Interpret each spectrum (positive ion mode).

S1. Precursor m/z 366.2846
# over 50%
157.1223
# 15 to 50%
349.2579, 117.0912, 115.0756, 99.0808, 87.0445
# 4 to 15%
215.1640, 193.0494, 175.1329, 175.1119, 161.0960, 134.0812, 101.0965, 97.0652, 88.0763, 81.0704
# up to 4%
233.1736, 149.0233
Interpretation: Ion formula C18H40NO6+; adduct and structure open. tR 347 s.
Peak assignments: 81.0704 = C6H9+; 87.0445 = C4H7O2+; 97.0652 = C6H9O+; 99.0808 = C6H11O+; 101.0965 = C6H13O+; 115.0756 = C6H11O2+; 117.0912 = C6H13O2+; 157.1223 = C9H17O2+; 161.0960 = C11H13O+; 175.1119 = C12H15O+ loss of C6H25NO5; 175.1329 = C9H19O3+ loss of C9H21NO3; 349.2579 = C18H37O6+ loss of NH3

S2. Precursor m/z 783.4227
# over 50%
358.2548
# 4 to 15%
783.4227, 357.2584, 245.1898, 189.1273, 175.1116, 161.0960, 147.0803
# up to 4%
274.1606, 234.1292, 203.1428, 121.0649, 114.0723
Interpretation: Unknown. tR 350 s.

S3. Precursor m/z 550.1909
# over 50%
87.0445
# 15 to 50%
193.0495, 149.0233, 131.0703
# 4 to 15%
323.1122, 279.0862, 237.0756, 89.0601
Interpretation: Ion C26H32NO12+, likely [M+NH4]+ of C26H28O12; structure open. Class: Carboxylic acids and derivatives. tR 353 s.
Peak assignments: 87.0445 = C4H7O2+; 89.0601 = C4H9O2+; 131.0703 = C6H11O3+; 149.0233 = C8H5O3+; 193.0495 = C10H9O4+; 237.0756 = C12H13O5+; 279.0862 = C14H15O6+; 323.1122 = C16H19O7+
Chance of each structure for C26H28O12 [M+NH4]+: CC(=O)OCCOCCOC(=O)c1ccccc1C(=O)OCCOCCOC(=O)c1ccccc1C(=O)O (in silico) 0.17; not listed 0.83

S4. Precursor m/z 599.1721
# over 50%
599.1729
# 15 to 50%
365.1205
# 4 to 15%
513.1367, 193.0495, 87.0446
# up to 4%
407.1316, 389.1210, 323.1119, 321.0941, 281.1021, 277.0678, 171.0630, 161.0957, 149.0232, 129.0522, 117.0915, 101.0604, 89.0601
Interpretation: Ion C28H32NaO13+, likely [M+Na]+ of C28H32O13; structure open. Class: Carboxylic acids and derivatives. tR 353 s.
Peak assignments: 87.0446 = C4H7O2+; 101.0604 = C5H9O2+; 129.0522 = C4H10NaO3+; 149.0232 = C8H5O3+; 171.0630 = C6H12NaO4+; 193.0495 = C10H9O4+; 277.0678 = C12H14NaO6+; 321.0941 = C14H18NaO7+; 323.1119 = C16H19O7+; 365.1205 = C16H22NaO8+; 599.1729 = C28H32NaO13+ precursor
Chance of each structure for C28H32O13 [M+Na]+: CC(=O)OCCOC(=O)c1ccccc1C(=O)OCCOCCOC(=O)c1ccccc1C(=O)OCCOCCO (in silico) 0.14; not listed 0.86

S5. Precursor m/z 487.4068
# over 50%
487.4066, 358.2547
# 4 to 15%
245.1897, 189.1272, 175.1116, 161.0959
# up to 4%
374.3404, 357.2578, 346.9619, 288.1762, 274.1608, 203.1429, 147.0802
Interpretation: Unknown. tR 354 s.

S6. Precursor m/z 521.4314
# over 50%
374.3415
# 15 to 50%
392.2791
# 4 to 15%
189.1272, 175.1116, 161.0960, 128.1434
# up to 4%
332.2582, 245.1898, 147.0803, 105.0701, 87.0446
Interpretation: Ion formula probably C31H57N2O4+. tR 356 s.
Peak assignments: 128.1434 = C8H18N+; 161.0960 = C11H13O+; 175.1116 = C12H15O+; 189.1272 = C13H17O+; 374.3415 = C25H44NO+ loss of C6H13NO3; 392.2791 = C23H38NO4+ loss of C8H19N

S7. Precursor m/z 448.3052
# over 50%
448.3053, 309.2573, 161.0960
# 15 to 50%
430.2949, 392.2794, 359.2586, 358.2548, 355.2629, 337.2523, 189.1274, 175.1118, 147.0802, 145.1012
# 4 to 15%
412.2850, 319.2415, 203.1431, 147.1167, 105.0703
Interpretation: Ion formula C26H42NO5+; adduct and structure open. Class: Steroids and steroid derivatives. tR 357 s.
Peak assignments: 105.0703 = C8H9+; 145.1012 = C11H13+; 147.0802 = C10H11O+; 147.1167 = C11H15+; 161.0960 = C11H13O+; 175.1118 = C12H15O+; 189.1274 = C13H17O+; 203.1431 = C14H19O+; 309.2573 = C23H33+ loss of C3H9NO5; 319.2415 = C24H31+ loss of C2H11NO5; 337.2523 = C24H33O+ loss of C2H9NO4; 355.2629 = C24H35O2+ loss of C2H7NO3; 359.2586 = C23H35O3+ loss of C3H7NO2; 392.2794 = C23H38NO4+ loss of C3H4O; 412.2850 = C26H38NO3+ loss of 2 H2O; 430.2949 = C26H40NO4+ loss of H2O; 448.3053 = C26H42NO5+ precursor

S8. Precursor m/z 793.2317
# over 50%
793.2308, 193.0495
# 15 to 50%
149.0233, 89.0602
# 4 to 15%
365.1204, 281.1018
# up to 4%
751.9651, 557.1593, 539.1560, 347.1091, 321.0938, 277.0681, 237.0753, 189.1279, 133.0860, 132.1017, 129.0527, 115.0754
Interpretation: Ion C38H42NaO17+, likely [M+Na]+ of C38H42O17; structure open. tR 358 s.
Peak assignments: 89.0602 = C4H9O2+; 133.0860 = C6H13O3+; 149.0233 = C8H5O3+; 193.0495 = C10H9O4+; 237.0753 = C12H13O5+; 281.1018 = C14H17O6+; 321.0938 = C14H18NaO7+; 365.1204 = C16H22NaO8+; 793.2308 = C38H42NaO17+ precursor

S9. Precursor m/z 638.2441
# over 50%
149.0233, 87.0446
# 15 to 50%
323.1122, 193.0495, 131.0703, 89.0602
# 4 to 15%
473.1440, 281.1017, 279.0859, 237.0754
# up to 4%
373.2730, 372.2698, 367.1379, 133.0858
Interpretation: Ion C30H40NO14+, likely [M+NH4]+ of C30H36O14; structure open. tR 358 s.
Peak assignments: 87.0446 = C4H7O2+; 89.0602 = C4H9O2+; 131.0703 = C6H11O3+; 149.0233 = C8H5O3+; 193.0495 = C10H9O4+; 237.0754 = C12H13O5+; 279.0859 = C14H15O6+; 281.1017 = C14H17O6+; 323.1122 = C16H19O7+; 473.1440 = C24H25O10+ loss of C6H15NO4
Chance of each structure for C30H36O14 [M+NH4]+: CC(=O)OCCOCCOC(=O)c1ccccc1C(=O)OCCOCCOC(=O)c1ccccc1C(=O)OCCOCCO (in silico) 0.15; not listed 0.85

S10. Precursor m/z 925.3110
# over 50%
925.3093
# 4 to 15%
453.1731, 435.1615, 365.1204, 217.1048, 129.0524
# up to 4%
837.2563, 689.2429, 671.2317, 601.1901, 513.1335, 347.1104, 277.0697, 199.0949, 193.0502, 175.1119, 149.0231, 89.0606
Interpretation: Ion C44H54NaO20+, likely [M+Na]+ of C44H54O20; structure open. Class: Benzene and substituted derivatives. tR 366 s.
Peak assignments: 89.0606 = C4H9O2+; 129.0524 = C4H10NaO3+; 149.0231 = C8H5O3+; 175.1119 = C12H15O+; 193.0502 = C10H9O4+; 199.0949 = C8H16NaO4+; 217.1048 = C8H18NaO5+; 277.0697 = C14H13O6+; 347.1104 = C16H20NaO7+; 365.1204 = C16H22NaO8+; 435.1615 = C20H28NaO9+; 925.3093 = C44H54NaO20+ precursor
Chance of each structure for C44H54O20 [M+Na]+: O=C(OCCOCCO)c1ccccc1C(=O)OCCOCCOC(=O)c1ccccc1C(=O)OCCOCCOC(=O)c1ccccc1C(=O)OCCOCCOCCOCCO (in silico) 0.22; not listed 0.78

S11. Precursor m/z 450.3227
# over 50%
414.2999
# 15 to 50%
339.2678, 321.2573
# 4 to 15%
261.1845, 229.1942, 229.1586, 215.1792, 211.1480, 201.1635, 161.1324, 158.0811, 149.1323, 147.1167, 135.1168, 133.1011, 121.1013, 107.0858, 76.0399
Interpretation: [M+H]+ of C26H43NO5: Glycoursodeoxycholic acid, CC(CCC(=O)NCC(=O)O)C1CCC2C3C(O)CC4CC(O)CCC4(C)C3CCC12C, or an isomer much like it. Class: Steroids and steroid derivatives. tR 368 s.
Peak assignments: 76.0399 = C2H6NO2+; 107.0858 = C8H11+; 121.1013 = C9H13+; 133.1011 = C10H13+; 135.1168 = C10H15+; 147.1167 = C11H15+; 149.1323 = C11H17+; 158.0811 = C7H12NO3+; 161.1324 = C12H17+; 201.1635 = C15H21+; 211.1480 = C16H19+; 215.1792 = C16H23+; 229.1586 = C16H21O+; 229.1942 = C17H25+; 261.1845 = C17H25O2+ loss of C9H19NO3; 321.2573 = C24H33+ loss of C2H11NO5; 339.2678 = C24H35O+ loss of C2H9NO4; 414.2999 = C26H40NO3+ loss of 2 H2O
Chance of each structure for C26H43NO5 [M+H]+: glycodeoxycholic acid, CC(CCC(=O)NCC(=O)O)C1CCC2C3CCC4CC(O)CCC4(C)C3CC(O)C12C 0.30; Glycoursodeoxycholic acid, CC(CCC(=O)NCC(=O)O)C1CCC2C3C(O)CC4CC(O)CCC4(C)C3CCC12C 0.11; not listed 0.59

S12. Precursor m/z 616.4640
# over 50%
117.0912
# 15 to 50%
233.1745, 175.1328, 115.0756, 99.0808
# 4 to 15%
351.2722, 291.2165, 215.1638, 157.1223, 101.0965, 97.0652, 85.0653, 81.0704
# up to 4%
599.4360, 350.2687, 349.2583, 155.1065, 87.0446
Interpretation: [M+NH4]+ of C30H62O11: PPG (10), CC(O)COC(C)COC(C)COC(C)COC(C)COC(C)COC(C)COC(C)COC(C)COC(C)CO, or an isomer much like it. Class: Organooxygen compounds. tR 368 s.
Peak assignments: 81.0704 = C6H9+; 85.0653 = C5H9O+; 97.0652 = C6H9O+; 99.0808 = C6H11O+; 101.0965 = C6H13O+; 115.0756 = C6H11O2+; 117.0912 = C6H13O2+; 157.1223 = C9H17O2+; 175.1328 = C9H19O3+; 215.1638 = C12H23O3+; 233.1745 = C12H25O4+; 291.2165 = C15H31O5+
Chance of each structure for C30H62O11 [M+NH4]+: PPG (10), CC(O)COC(C)COC(C)COC(C)COC(C)COC(C)COC(C)COC(C)COC(C)COC(C)CO 0.47; CC(O)COC(C)COC(C)COC(C)COC(C)COCC(C)OCC(C)OCC(C)OCC(C)OCC(C)O 0.10; not listed 0.43

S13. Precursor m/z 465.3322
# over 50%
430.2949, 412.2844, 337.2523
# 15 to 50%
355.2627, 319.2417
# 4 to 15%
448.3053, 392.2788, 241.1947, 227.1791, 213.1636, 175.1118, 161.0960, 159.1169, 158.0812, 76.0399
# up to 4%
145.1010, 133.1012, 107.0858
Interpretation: Ion formula C26H45N2O5+; adduct and structure open. Class: Steroids and steroid derivatives. tR 369 s.
Peak assignments: 76.0399 = C2H6NO2+; 158.0812 = C7H12NO3+; 159.1169 = C12H15+; 161.0960 = C11H13O+; 175.1118 = C12H15O+; 213.1636 = C16H21+; 227.1791 = C17H23+; 241.1947 = C18H25+; 319.2417 = C24H31+ loss of C2H14N2O5; 337.2523 = C24H33O+ loss of C2H12N2O4; 355.2627 = C24H35O2+ loss of C2H10N2O3; 392.2788 = C23H38NO4+ loss of C3H7NO; 412.2844 = C26H38NO3+ loss of 2 H2O + NH3; 430.2949 = C26H40NO4+ loss of H2O + NH3; 448.3053 = C26H42NO5+ loss of NH3

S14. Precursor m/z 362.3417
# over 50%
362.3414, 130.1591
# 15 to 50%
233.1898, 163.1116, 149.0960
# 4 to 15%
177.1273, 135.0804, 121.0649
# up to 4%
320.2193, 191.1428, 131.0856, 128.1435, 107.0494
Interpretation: Ion C24H44NO+, likely [M+H]+ of C24H43NO; structure open. tR 369 s.
Peak assignments: 121.0649 = C8H9O+; 130.1591 = C8H20N+; 135.0804 = C9H11O+; 149.0960 = C10H13O+; 163.1116 = C11H15O+ loss of C13H29N; 177.1273 = C12H17O+ loss of C12H27N; 233.1898 = C16H25O+ loss of C8H19N; 362.3414 = C24H44NO+ precursor

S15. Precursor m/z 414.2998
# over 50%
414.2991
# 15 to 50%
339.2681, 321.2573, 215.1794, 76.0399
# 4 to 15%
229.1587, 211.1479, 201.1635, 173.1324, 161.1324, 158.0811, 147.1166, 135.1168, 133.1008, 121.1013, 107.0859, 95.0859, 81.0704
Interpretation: Ion formula C26H40NO3+; adduct and structure open. Class: Steroids and steroid derivatives. tR 369 s.
Peak assignments: 76.0399 = C2H6NO2+; 81.0704 = C6H9+; 95.0859 = C7H11+; 107.0859 = C8H11+; 121.1013 = C9H13+; 133.1008 = C10H13+; 135.1168 = C10H15+; 147.1166 = C11H15+; 158.0811 = C7H12NO3+; 161.1324 = C12H17+; 173.1324 = C13H17+; 201.1635 = C15H21+; 211.1479 = C16H19+; 215.1794 = C16H23+ loss of C10H17NO3; 229.1587 = C16H21O+ loss of C10H19NO2; 321.2573 = C24H33+ loss of C2H7NO3; 339.2681 = C24H35O+ loss of C2H5NO2; 414.2991 = C26H40NO3+ precursor

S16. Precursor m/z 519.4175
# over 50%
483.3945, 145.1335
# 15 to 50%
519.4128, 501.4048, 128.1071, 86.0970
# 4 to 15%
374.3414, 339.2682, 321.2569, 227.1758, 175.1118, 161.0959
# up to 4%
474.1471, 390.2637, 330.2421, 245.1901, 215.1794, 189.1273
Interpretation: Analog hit: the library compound | CC(CCC(=O)N1CCNCC1)C1CCC2C3C(O)CC4CC(O)CCC4(C)C3CCC12C | [M+H]+ | delta +58.0419 | +C3H6O. So [M+H]+ of C31H54N2O4. The link is tentative. tR 372 s.
Peak assignments: 128.1071 = C7H14NO+; 145.1335 = C7H17N2O+; 189.1273 = C13H17O+; 215.1794 = C16H23+; 227.1758 = C12H23N2O2+; 483.3945 = C31H51N2O2+ loss of 2 H2O; 501.4048 = C31H53N2O3+ loss of H2O; 519.4128 = C31H55N2O4+ precursor

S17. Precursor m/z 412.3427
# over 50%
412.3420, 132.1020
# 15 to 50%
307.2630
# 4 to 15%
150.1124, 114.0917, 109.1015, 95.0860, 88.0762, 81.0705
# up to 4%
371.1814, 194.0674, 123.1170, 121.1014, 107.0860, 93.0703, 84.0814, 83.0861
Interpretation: Ion formula C24H46NO4+; adduct and structure open. Class: Fatty Acyls. tR 373 s.
Peak assignments: 81.0705 = C6H9+; 88.0762 = C4H10NO+; 95.0860 = C7H11+; 109.1015 = C8H13+; 114.0917 = C6H12NO+; 132.1020 = C6H14NO2+; 150.1124 = C6H16NO3+; 307.2630 = C20H35O2+ loss of C4H11NO2; 412.3420 = C24H46NO4+ precursor

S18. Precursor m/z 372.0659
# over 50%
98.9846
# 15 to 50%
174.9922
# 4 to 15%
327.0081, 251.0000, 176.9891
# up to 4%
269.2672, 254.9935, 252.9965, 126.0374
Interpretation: Unassigned. tR 374 s.

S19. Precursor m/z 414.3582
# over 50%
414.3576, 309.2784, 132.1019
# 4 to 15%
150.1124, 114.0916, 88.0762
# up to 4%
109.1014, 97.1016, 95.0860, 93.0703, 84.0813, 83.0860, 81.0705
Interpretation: Ion formula C24H48NO4+; adduct and structure open. Class: Fatty Acyls. tR 376 s.
Peak assignments: 88.0762 = C4H10NO+; 114.0916 = C6H12NO+; 132.1019 = C6H14NO2+; 150.1124 = C6H16NO3+; 309.2784 = C20H37O2+ loss of C4H11NO2; 414.3576 = C24H48NO4+ precursor

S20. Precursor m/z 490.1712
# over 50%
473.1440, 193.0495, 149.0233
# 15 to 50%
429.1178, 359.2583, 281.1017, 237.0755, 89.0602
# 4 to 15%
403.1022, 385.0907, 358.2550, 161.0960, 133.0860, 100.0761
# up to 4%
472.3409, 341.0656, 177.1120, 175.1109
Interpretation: Ion C24H28NO10+, likely [M+NH4]+ of C24H24O10; structure open. Class: Carboxylic acids and derivatives. tR 378 s.
Peak assignments: 89.0602 = C4H9O2+; 133.0860 = C6H13O3+; 149.0233 = C8H5O3+; 161.0960 = C11H13O+; 193.0495 = C10H9O4+; 237.0755 = C12H13O5+; 281.1017 = C14H17O6+; 385.0907 = C20H17O8+ loss of C4H11NO2; 403.1022 = C20H19O9+ loss of C4H9NO; 429.1178 = C22H21O9+ loss of C2H7NO; 473.1440 = C24H25O10+ loss of NH3
Chance of each structure for C24H24O10 [M+NH4]+: O=C1OCCOCCOC(=O)c2ccc(cc2)C(=O)OCCOCCOC(=O)c2ccc1cc2 0.22; O=C1OCCOCCOC(=O)c2cccc(c2)C(=O)OCCOCCOC(=O)c2cccc1c2 0.13; O=C1OCCOCCOC(=O)c2ccccc2C(=O)OCCOCCOC(=O)c2ccccc21 0.05; not listed 0.60

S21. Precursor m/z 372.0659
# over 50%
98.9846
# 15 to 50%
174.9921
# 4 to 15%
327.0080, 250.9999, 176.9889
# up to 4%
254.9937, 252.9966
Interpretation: Unassigned. tR 379 s.

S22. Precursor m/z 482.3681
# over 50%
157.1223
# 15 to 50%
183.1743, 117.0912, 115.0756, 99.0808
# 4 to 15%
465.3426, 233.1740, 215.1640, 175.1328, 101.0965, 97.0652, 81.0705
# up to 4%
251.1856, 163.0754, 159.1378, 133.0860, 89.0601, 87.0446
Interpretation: Ion C24H52NO8+, likely [M+NH4]+ of C24H48O8; structure open. tR 382 s.
Peak assignments: 81.0705 = C6H9+; 97.0652 = C6H9O+; 99.0808 = C6H11O+; 101.0965 = C6H13O+; 115.0756 = C6H11O2+; 117.0912 = C6H13O2+; 157.1223 = C9H17O2+; 175.1328 = C9H19O3+; 183.1743 = C12H23O+; 215.1640 = C12H23O3+; 233.1740 = C12H25O4+; 465.3426 = C24H49O8+ loss of NH3
Chance of each structure for C24H48O8 [M+NH4]+: C=CCOCC(C)OCC(C)OCC(C)OCC(C)OCC(C)OCC(C)OCC(C)O (in silico) 0.16; 1,5,9,13,17,21,25,29-octaoxacyclodotriacontane, C1COCCCOCCCOCCCOCCCOCCCOCCCOCCCOC1 0.05; CCC(C)(C)C(=O)OCCCOCCCOCCCOCCCOCCCOCCCO 0.05; not listed 0.74

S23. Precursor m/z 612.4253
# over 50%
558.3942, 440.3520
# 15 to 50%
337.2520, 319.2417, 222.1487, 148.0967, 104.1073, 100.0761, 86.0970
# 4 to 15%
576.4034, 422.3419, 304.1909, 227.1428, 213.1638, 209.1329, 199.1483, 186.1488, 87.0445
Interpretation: Ion formula C37H58NO6+; adduct and structure open. Class: Steroids and steroid derivatives. tR 395 s.
Peak assignments: 86.0970 = C5H12N+; 87.0445 = C4H7O2+; 100.0761 = C5H10NO+; 104.1073 = C5H14NO+; 148.0967 = C6H14NO3+; 186.1488 = C10H20NO2+; 199.1483 = C15H19+; 209.1329 = C16H17+; 213.1638 = C16H21+; 222.1487 = C13H20NO2+; 227.1428 = C16H19O+; 304.1909 = C18H26NO3+; 319.2417 = C24H31+; 337.2520 = C24H33O+; 422.3419 = C29H44NO+ loss of C8H14O5; 440.3520 = C29H46NO2+ loss of C8H12O4; 558.3942 = C37H52NO3+ loss of 3 H2O; 576.4034 = C37H54NO4+ loss of 2 H2O

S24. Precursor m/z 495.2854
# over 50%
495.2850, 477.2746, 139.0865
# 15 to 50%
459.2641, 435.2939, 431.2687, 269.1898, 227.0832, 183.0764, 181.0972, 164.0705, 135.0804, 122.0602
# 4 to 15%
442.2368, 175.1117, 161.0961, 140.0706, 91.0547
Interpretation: Ion C29H39N2O5+, likely [M+H]+ of C29H38N2O5; structure open. tR 397 s.
Peak assignments: 91.0547 = C7H7+; 122.0602 = C7H8NO+; 135.0804 = C9H11O+; 139.0865 = C7H11N2O+; 140.0706 = C7H10NO2+; 161.0961 = C11H13O+; 164.0705 = C9H10NO2+; 175.1117 = C12H15O+; 181.0972 = C9H13N2O2+; 183.0764 = C8H11N2O3+; 269.1898 = C19H25O+; 431.2687 = C28H35N2O2+ loss of CH2O2 + H2O; 442.2368 = C29H32NO3+ loss of 2 H2O + NH3; 459.2641 = C29H35N2O3+ loss of 2 H2O; 477.2746 = C29H37N2O4+ loss of H2O; 495.2850 = C29H39N2O5+ precursor
Chance of each structure for C29H38N2O5 [M+H]+: CCC1C(C)CC2C3CC4=CCC(=O)c5c(O)[nH]c(c5O)CCCNC(=O)C=CCC4C3C3OC3C12 0.11; not listed 0.89

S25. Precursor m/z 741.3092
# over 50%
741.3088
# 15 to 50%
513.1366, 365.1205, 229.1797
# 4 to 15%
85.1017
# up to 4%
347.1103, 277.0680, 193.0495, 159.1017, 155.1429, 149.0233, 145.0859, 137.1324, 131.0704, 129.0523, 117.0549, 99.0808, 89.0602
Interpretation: Ion C37H50NaO14+, likely [M+Na]+ of C37H50O14; structure open. tR 399 s.
Peak assignments: 85.1017 = C6H13+; 89.0602 = C4H9O2+; 117.0549 = C5H9O3+; 129.0523 = C4H10NaO3+; 131.0704 = C6H11O3+; 137.1324 = C10H17+; 145.0859 = C7H13O3+; 149.0233 = C8H5O3+; 155.1429 = C10H19O+; 159.1017 = C8H15O3+; 229.1797 = C13H25O3+; 277.0680 = C12H14NaO6+; 365.1205 = C16H22NaO8+; 741.3088 = C37H50NaO14+ precursor

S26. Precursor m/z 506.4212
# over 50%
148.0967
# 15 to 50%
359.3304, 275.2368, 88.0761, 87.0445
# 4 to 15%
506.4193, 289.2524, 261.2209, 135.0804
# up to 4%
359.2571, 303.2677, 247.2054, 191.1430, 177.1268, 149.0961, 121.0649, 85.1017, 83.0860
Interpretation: Precursor ion composition C31H56NO4+; no structure assigned. tR 401 s.
Peak assignments: 87.0445 = C4H7O2+; 88.0761 = C4H10NO+; 135.0804 = C9H11O+; 148.0967 = C6H14NO3+; 261.2209 = C18H29O+; 275.2368 = C19H31O+; 289.2524 = C20H33O+; 359.3304 = C25H43O+ loss of C6H13NO3; 506.4193 = C31H56NO4+ precursor

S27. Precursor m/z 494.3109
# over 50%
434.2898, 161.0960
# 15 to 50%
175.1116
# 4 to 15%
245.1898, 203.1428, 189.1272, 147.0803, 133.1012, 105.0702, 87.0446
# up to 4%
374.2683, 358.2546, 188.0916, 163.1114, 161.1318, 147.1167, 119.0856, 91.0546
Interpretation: Ion formula C27H44NO7+; adduct and structure open. tR 406 s.
Peak assignments: 87.0446 = C4H7O2+; 105.0702 = C8H9+; 133.1012 = C10H13+; 147.0803 = C10H11O+; 161.0960 = C11H13O+; 175.1116 = C12H15O+; 189.1272 = C13H17O+; 203.1428 = C14H19O+; 245.1898 = C17H25O+; 434.2898 = C25H40NO5+ loss of C2H4O2

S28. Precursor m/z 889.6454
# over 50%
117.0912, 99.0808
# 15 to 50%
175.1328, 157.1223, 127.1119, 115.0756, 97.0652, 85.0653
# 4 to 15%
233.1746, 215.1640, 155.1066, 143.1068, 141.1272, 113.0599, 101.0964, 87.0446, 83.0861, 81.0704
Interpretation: Ion formula C45H93O16+; adduct and structure open. Class: Organooxygen compounds. tR 407 s.
Peak assignments: 81.0704 = C6H9+; 83.0861 = C6H11+; 85.0653 = C5H9O+; 87.0446 = C4H7O2+; 97.0652 = C6H9O+; 99.0808 = C6H11O+; 101.0964 = C6H13O+; 113.0599 = C6H9O2+; 115.0756 = C6H11O2+; 117.0912 = C6H13O2+; 127.1119 = C8H15O+; 141.1272 = C9H17O+; 143.1068 = C8H15O2+; 155.1066 = C9H15O2+; 157.1223 = C9H17O2+; 175.1328 = C9H19O3+; 215.1640 = C12H23O3+; 233.1746 = C12H25O4+

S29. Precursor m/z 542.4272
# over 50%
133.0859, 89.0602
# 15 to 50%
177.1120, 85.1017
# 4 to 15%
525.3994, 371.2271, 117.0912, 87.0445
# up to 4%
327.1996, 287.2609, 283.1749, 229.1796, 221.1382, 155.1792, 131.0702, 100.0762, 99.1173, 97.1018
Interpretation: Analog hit: Polidocanol | CCCCCCCCCCCCOCCOCCOCCOCCOCCOCCOCCOCCOCCO | [M+NH4]+ | delta -58.0419 | -C3H6O. Ion C27H60NO9+, neutral C27H56O9. The scaffold is a hypothesis. tR 408 s.
Peak assignments: 85.1017 = C6H13+; 87.0445 = C4H7O2+; 89.0602 = C4H9O2+; 97.1018 = C7H13+; 99.1173 = C7H15+; 117.0912 = C6H13O2+; 131.0702 = C6H11O3+; 133.0859 = C6H13O3+; 155.1792 = C11H23+; 177.1120 = C8H17O4+; 221.1382 = C10H21O5+; 283.1749 = C12H27O7+; 327.1996 = C14H31O8+; 371.2271 = C16H35O9+ loss of C11H25N; 525.3994 = C27H57O9+ loss of NH3

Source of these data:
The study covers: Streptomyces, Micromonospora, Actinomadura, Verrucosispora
Instrument: Q Exactive
Study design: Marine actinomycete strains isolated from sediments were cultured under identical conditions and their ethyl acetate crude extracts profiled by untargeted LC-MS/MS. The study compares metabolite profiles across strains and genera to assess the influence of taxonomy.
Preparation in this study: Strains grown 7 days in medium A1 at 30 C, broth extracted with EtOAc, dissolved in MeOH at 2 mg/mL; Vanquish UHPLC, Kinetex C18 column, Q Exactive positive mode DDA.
Medium: medium A1
Method: Q Exactive, C18, positive mode
Time: 7 days
Material: bacterial culture crude extract
Extract: ethyl acetate
Strain: PTE-017
Data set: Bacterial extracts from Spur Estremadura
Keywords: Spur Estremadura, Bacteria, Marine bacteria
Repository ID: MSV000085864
